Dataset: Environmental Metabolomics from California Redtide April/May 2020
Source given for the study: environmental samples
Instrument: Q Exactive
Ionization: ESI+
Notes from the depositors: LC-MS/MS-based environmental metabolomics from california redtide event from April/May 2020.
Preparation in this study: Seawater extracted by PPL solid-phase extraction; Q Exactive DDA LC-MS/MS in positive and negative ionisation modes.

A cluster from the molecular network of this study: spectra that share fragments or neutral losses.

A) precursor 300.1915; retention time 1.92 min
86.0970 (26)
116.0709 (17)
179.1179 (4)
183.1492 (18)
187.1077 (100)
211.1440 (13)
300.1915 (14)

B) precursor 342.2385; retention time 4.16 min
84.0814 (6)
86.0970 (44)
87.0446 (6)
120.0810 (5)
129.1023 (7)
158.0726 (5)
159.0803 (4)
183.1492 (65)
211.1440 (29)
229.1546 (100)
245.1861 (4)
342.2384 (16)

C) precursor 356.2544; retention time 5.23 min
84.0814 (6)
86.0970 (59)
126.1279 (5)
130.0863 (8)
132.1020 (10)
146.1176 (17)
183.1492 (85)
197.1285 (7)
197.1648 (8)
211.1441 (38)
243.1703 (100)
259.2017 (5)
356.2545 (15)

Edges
C = B +CH2 (14.0159)
B = A +C3H6 (42.0470)

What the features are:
B: Fragments: 229.1546 C11H21N2O3+, 183.1492 C10H19N2O+, 86.0970 C5H12N+. Formula C17H31N3O4, ion [M+H]+. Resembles diprotin A (CCC(C)C(N)C(=O)N1CCCC1C(=O)NC(C(=O)O)C(C)CC) but not peak for peak; possibly an isomer. Compound class: Organic acids and derivatives / Carboxylic acids and derivatives.
C: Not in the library, but it fragments like diprotin A (CCC(C)C(N)C(=O)N1CCCC1C(=O)NC(C(=O)O)C(C)CC) offset by +14.0157 = +CH2. Likely C18H33N3O4, observed as [M+H]+. The formula is firmer than the structure.
A: Ion C14H26N3O4+, likely [M+H]+ of C14H25N3O4; structure open.
